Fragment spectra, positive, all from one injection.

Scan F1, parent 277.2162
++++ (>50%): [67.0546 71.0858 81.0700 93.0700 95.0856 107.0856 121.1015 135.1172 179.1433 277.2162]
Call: FA 18:3;O, C18H30O3, [M+H-H2O]+ (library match). RT 333 s.
Peak formulas, by exact mass: 67.0546 = C5H7+; 71.0858 = C5H11+; 81.0700 = C6H9+; 93.0700 = C7H9+; 95.0856 = C7H11+; 107.0856 = C8H11+; 135.1172 = C10H15+; 179.1433 = C12H19O+ (loss of C6H10O); 277.2162 = precursor

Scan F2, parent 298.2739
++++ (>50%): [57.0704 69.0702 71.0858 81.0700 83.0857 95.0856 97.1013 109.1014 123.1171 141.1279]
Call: The ion is C18H36NO2+. Confidence 1.00. RT 337 s.
Peak formulas, by exact mass: 57.0704 = C4H9+; 69.0702 = C5H9+; 71.0858 = C5H11+; 81.0700 = C6H9+; 83.0857 = C6H11+; 95.0856 = C7H11+; 97.1013 = C7H13+; 109.1014 = C8H13+; 123.1171 = C9H15+; 141.1279 = C9H17O+

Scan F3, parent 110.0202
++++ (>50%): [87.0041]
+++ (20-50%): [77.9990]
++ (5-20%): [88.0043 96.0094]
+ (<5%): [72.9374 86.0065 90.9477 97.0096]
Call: No confident match or formula. RT 339 s.

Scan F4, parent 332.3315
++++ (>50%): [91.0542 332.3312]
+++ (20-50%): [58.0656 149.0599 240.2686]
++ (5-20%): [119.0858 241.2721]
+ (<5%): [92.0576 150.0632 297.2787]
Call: The ion is C23H42N+. Likely class: Benzene and substituted derivatives. Confidence 1.00. RT 344 s.
Peak formulas, by exact mass: 58.0656 = C3H8N+; 91.0542 = C7H7+; 119.0858 = C9H11+; 240.2686 = C16H34N+ (loss of C7H8); 332.3312 = precursor

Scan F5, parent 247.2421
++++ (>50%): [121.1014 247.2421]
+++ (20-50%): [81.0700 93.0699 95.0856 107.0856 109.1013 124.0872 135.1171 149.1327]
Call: The ion is C18H31+. Confidence 1.00. RT 356 s.
Peak formulas, by exact mass: 81.0700 = C6H9+; 93.0699 = C7H9+; 95.0856 = C7H11+; 107.0856 = C8H11+; 109.1013 = C8H13+; 135.1171 = C10H15+; 149.1327 = C11H17+ (loss of C7H14); 247.2421 = precursor

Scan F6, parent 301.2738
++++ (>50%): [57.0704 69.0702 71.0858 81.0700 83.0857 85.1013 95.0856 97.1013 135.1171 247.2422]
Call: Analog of 16-hydroxypalmitic acid (O=C(O)CCCCCCCCCCCCCCCO); mass difference +28.0313, +C2H4. Formula C18H36O3, [M+H]+. Suggests C2H4 more (chain two carbons longer, or two methyls). RT 357 s.
Peak formulas, by exact mass: 57.0704 = C4H9+; 69.0702 = C5H9+; 71.0858 = C5H11+; 81.0700 = C6H9+; 83.0857 = C6H11+; 85.1013 = C6H13+; 95.0856 = C7H11+; 97.1013 = C7H13+; 135.1171 = C10H15+; 247.2422 = C18H31+ (loss of 3 H2O)

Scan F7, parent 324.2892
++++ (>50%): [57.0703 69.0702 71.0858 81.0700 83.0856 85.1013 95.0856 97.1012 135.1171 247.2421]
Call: The ion is C20H38NO2+. Confidence 0.98. RT 359 s.
Peak formulas, by exact mass: 57.0703 = C4H9+; 69.0702 = C5H9+; 71.0858 = C5H11+; 81.0700 = C6H9+; 83.0856 = C6H11+; 85.1013 = C6H13+; 95.0856 = C7H11+; 97.1012 = C7H13+; 135.1171 = C10H15+; 247.2421 = C18H31+ (loss of C2H7NO2)

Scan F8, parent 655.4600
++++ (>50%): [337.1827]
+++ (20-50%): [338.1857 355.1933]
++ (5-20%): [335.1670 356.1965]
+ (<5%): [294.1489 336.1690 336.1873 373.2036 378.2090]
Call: Not annotated. RT 362 s.

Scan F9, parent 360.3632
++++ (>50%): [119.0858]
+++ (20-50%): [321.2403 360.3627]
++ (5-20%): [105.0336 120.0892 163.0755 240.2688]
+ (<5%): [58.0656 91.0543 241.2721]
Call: Ion C25H46N+, likely [M]+ of C25H46N; structure open. Confidence 0.96. RT 363 s.
Peak formulas, by exact mass: 58.0656 = C3H8N+; 119.0858 = C9H11+; 240.2688 = C16H34N+; 360.3627 = precursor
Candidates for C25H46N [M]+, with the chance of each: (4-ethylphenyl)methyl-dimethyl-tetradecylazanium, CCCCCCCCCCCCCC[N+](C)(C)Cc1ccc(CC)cc1 (0.47); none of these (0.53)

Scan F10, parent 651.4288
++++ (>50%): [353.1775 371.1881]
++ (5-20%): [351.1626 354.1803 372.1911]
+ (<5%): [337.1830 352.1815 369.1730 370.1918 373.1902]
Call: Not annotated. RT 367 s.

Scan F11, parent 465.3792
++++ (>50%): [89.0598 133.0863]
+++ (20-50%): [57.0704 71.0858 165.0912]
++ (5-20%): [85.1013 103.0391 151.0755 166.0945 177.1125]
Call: Ion C25H53O7+, likely [M+H]+ of C25H52O7; structure open. Likely class: Organooxygen compounds. Confidence 0.94. RT 375 s.
Peak formulas, by exact mass: 57.0704 = C4H9+; 71.0858 = C5H11+; 85.1013 = C6H13+; 103.0391 = C4H7O3+; 151.0755 = C9H11O2+; 165.0912 = C10H13O2+
Candidates for C25H52O7 [M+H]+, with the chance of each: CCCCCCCCCCCCCOCCOCCOCCOCCOCCOCCO (0.30); CC(C)CCCCCCCCCCOCCOCCOCCOCCOCCOCCO (0.12); none of these (0.58)

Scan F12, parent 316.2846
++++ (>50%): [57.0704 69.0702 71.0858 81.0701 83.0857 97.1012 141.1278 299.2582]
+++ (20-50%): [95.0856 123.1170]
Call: The ion is C18H38NO3+. Likely class: Fatty Acyls. Confidence 1.00. RT 376 s.
Peak formulas, by exact mass: 57.0704 = C4H9+; 69.0702 = C5H9+; 71.0858 = C5H11+; 81.0701 = C6H9+; 83.0857 = C6H11+; 95.0856 = C7H11+; 97.1012 = C7H13+; 123.1170 = C9H15+; 141.1278 = C9H17O+; 299.2582 = C18H35O3+ (loss of NH3)

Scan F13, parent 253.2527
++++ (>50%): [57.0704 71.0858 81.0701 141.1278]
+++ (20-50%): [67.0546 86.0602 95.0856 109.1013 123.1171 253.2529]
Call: The ion is C17H33O+. Likely class: Fatty Acyls. Confidence 1.00. RT 377 s.
Peak formulas, by exact mass: 57.0704 = C4H9+; 67.0546 = C5H7+; 71.0858 = C5H11+; 81.0701 = C6H9+; 95.0856 = C7H11+; 109.1013 = C8H13+; 123.1171 = C9H15+; 141.1278 = C9H17O+; 253.2529 = precursor

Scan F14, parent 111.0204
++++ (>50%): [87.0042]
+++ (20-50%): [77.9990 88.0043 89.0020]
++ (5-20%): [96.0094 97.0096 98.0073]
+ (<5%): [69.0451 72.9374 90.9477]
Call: No confident match or formula. RT 377 s.

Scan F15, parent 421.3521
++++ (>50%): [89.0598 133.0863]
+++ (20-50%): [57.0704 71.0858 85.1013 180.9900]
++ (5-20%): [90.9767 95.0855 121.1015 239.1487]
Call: Ion C23H49O6+, likely [M+H]+ of C23H48O6; structure open. Likely class: Organooxygen compounds. Confidence 0.91. RT 383 s.
Peak formulas, by exact mass: 57.0704 = C4H9+; 71.0858 = C5H11+; 85.1013 = C6H13+; 95.0855 = C7H11+; 239.1487 = C10H23O6+
Candidates for C23H48O6 [M+H]+, with the chance of each: 2-[2-[2-[2-(2-tridecoxyethoxy)ethoxy]ethoxy]ethoxy]ethanol, CCCCCCCCCCCCCOCCOCCOCCOCCOCCO (0.30); none of these (0.70)

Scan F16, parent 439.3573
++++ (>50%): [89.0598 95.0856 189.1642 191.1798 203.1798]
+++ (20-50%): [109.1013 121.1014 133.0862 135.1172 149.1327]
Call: The ion is C30H47O2+. Likely class: Prenol lipids. Confidence 1.00. RT 390 s.
Peak formulas, by exact mass: 95.0856 = C7H11+; 109.1013 = C8H13+; 135.1172 = C10H15+; 149.1327 = C11H17+; 189.1642 = C14H21+; 191.1798 = C14H23+; 203.1798 = C15H23+

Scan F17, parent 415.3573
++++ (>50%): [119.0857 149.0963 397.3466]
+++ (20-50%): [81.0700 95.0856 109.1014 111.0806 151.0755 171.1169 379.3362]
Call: The ion is C28H47O2+. Confidence 1.00. RT 390 s.
Peak formulas, by exact mass: 81.0700 = C6H9+; 95.0856 = C7H11+; 109.1014 = C8H13+; 111.0806 = C7H11O+; 119.0857 = C9H11+; 149.0963 = C10H13O+; 151.0755 = C9H11O2+; 171.1169 = C13H15+; 379.3362 = C28H43+ (loss of 2 H2O); 397.3466 = C28H45O+ (loss of H2O)

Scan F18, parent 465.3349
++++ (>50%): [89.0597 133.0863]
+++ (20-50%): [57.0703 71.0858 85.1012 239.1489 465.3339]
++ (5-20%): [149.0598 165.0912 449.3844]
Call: The ion is C29H46NaO3+. Another ion of the same compound would help confirm this. Confidence 0.90. RT 393 s.
Peak formulas, by exact mass: 57.0703 = C4H9+; 71.0858 = C5H11+; 85.1012 = C6H13+; 149.0598 = C9H9O2+; 165.0912 = C10H13O2+; 465.3339 = precursor

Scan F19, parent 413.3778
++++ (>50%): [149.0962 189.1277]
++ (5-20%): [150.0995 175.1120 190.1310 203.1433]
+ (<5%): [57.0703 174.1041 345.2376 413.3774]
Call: The ion is C29H49O+. Likely class: Prenol lipids. Confidence 1.00. RT 394 s.
Peak formulas, by exact mass: 149.0962 = C10H13O+; 175.1120 = C12H15O+; 189.1277 = C13H17O+; 203.1433 = C14H19O+; 413.3774 = precursor

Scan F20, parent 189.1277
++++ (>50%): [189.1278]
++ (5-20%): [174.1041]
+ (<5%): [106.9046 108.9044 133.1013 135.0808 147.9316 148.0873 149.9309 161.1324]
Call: The ion is C13H17O+. Confidence 0.92. RT 394 s.
Peak formulas, by exact mass: 133.1013 = C10H13+ (loss of C3H4O); 135.0808 = C9H11O+ (loss of C4H6); 161.1324 = C12H17+ (loss of CO); 174.1041 = C12H14O+•; 189.1278 = precursor

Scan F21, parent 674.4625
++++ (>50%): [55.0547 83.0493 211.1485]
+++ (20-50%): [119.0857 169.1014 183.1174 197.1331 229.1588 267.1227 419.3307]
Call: Ion C39H64NO8+, likely [M+NH4]+ of C39H60O8; structure open. Confidence 0.95. RT 397 s.
Peak formulas, by exact mass: 55.0547 = C4H7+; 83.0493 = C5H7O+; 119.0857 = C9H11+; 169.1014 = C13H13+; 183.1174 = C14H15+; 197.1331 = C15H17+; 211.1485 = C16H19+; 229.1588 = C16H21O+; 267.1227 = C14H19O5+; 419.3307 = C30H43O+
Candidates for C39H60O8 [M+NH4]+, with the chance of each: CC=CC(=O)OCC12C(O)CC3(C)C(=CCC4C5(C)CCC(O)C(C)(COC(=O)C(C)=CC)C5CCC43C)C1CC(C)(C)C(O)C2O (0.06); CC=C(C)C(=O)OC1C(O)C(C)(C)CC2C3=CCC4C5(C)CCC(O)C(C)(C)C5CCC4(C)C3(C)CC(OC(C)=O)C21COC(C)=O (0.05); CC=C(C)C(=O)OC1C(OC(C)=O)C2(CO)C(OC(C)=O)CC3(C)C(=CCC4C5(C)CCC(O)C(C)(C)C5CCC43C)C2CC1(C)C (in silico) (0.05); CC=C(C)C(=O)OC1C(OC(=O)C(C)=CC)C2(CO)C(CC1(C)C)C1=CCC3C4(C)CCC(O)C(C)C4CCC3(C)C1(C)C(O)C2O (0.03); none of these (0.81)

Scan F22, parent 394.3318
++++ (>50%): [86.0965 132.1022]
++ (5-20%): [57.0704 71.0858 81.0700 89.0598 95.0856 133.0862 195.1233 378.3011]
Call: Level 3: C24H43NO3 | [M+H]+ | FA 18:2 amide of leucine or isomer. The chain is known only by its carbons and double bonds. Compound class: N-acyl amide. RT 398 s.
Peak formulas, by exact mass: 57.0704 = C4H9+; 71.0858 = C5H11+; 81.0700 = C6H9+; 86.0965 = C5H12N+; 95.0856 = C7H11+; 132.1022 = C6H14NO2+

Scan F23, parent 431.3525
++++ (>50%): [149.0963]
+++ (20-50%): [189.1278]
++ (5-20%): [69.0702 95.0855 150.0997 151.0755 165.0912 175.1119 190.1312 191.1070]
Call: The ion is C28H47O3+. Confidence 0.93. RT 398 s.
Peak formulas, by exact mass: 69.0702 = C5H9+; 95.0855 = C7H11+; 149.0963 = C10H13O+; 151.0755 = C9H11O2+; 165.0912 = C10H13O2+; 175.1119 = C12H15O+; 189.1278 = C13H17O+; 191.1070 = C12H15O2+

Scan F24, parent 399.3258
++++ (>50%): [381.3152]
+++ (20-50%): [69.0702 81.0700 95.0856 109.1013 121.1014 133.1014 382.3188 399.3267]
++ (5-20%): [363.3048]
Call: The ion is C27H43O2+. Likely class: Steroids and steroid derivatives. Confidence 0.99. RT 400 s.
Peak formulas, by exact mass: 69.0702 = C5H9+; 81.0700 = C6H9+; 95.0856 = C7H11+; 109.1013 = C8H13+; 133.1014 = C10H13+; 363.3048 = C27H39+ (loss of 2 H2O); 381.3152 = C27H41O+ (loss of H2O); 399.3267 = precursor

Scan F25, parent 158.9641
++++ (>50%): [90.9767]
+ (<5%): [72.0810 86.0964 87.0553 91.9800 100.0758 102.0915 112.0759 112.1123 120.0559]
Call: Not annotated. RT 400 s.

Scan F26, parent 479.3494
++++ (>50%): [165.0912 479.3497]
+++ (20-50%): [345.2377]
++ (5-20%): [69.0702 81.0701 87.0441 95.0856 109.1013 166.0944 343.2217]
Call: The ion is C30H48NaO3+. Another ion of the same compound would help confirm this. Confidence 0.94. RT 400 s.
Peak formulas, by exact mass: 69.0702 = C5H9+; 81.0701 = C6H9+; 87.0441 = C4H7O2+; 95.0856 = C7H11+; 109.1013 = C8H13+; 165.0912 = C10H13O2+; 479.3497 = precursor

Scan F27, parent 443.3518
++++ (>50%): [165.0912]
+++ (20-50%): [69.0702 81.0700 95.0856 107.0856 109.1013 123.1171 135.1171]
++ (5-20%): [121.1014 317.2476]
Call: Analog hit: 24(S)-hydroxycholesterol | CC(C)C(O)CCC(C)C1CCC2C3CC=C4CC(O)CCC4(C)C3CCC12C | [M+H-H2O]+ | delta +58.0055 | +C2H2O2. That gives C29H47O3+. The link is tentative. RT 402 s.
Peak formulas, by exact mass: 69.0702 = C5H9+; 81.0700 = C6H9+; 95.0856 = C7H11+; 107.0856 = C8H11+; 109.1013 = C8H13+; 123.1171 = C9H15+; 135.1171 = C10H15+; 165.0912 = C10H13O2+

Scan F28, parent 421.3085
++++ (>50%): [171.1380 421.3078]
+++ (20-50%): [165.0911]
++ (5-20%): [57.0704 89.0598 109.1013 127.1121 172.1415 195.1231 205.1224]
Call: The ion is C27H42NaO2+. Another ion of the same compound would help confirm this. Confidence 0.91. RT 402 s.
Peak formulas, by exact mass: 57.0704 = C4H9+; 109.1013 = C8H13+; 127.1121 = C8H15O+; 165.0911 = C10H13O2+; 171.1380 = C10H19O2+; 205.1224 = C13H17O2+; 421.3078 = precursor

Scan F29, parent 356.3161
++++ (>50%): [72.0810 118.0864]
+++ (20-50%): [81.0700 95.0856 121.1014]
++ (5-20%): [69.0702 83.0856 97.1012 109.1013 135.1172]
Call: Ion C21H42NO3+, likely [M+H]+ of C21H41NO3; structure open. Likely class: Carboxylic acids and derivatives. Confidence 0.96. RT 402 s.
Peak formulas, by exact mass: 69.0702 = C5H9+; 72.0810 = C4H10N+; 81.0700 = C6H9+; 83.0856 = C6H11+; 95.0856 = C7H11+; 97.1012 = C7H13+; 109.1013 = C8H13+; 118.0864 = C5H12NO2+; 135.1172 = C10H15+
Candidates for C21H41NO3 [M+H]+, with the chance of each: N-Palmitoyl valine, CCCCCCCCCCCCCCCC(=O)NC(C(=O)O)C(C)C (0.19); 2-(hexadecanoylamino)pentanoic acid, CCCCCCCCCCCCCCCC(=O)NC(CCC)C(=O)O (0.03); none of these (0.78)

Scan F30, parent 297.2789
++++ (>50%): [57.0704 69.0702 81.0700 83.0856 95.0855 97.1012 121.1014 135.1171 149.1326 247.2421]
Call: The ion is C19H37O2+. Likely class: Fatty Acyls. Confidence 1.00. RT 403 s.
Peak formulas, by exact mass: 57.0704 = C4H9+; 69.0702 = C5H9+; 81.0700 = C6H9+; 83.0856 = C6H11+; 95.0855 = C7H11+; 97.1012 = C7H13+; 135.1171 = C10H15+; 149.1326 = C11H17+; 247.2421 = C18H31+ (loss of CH6O2)

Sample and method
Organism: Homo sapiens
Mass spectrometer: Q Exactive
Study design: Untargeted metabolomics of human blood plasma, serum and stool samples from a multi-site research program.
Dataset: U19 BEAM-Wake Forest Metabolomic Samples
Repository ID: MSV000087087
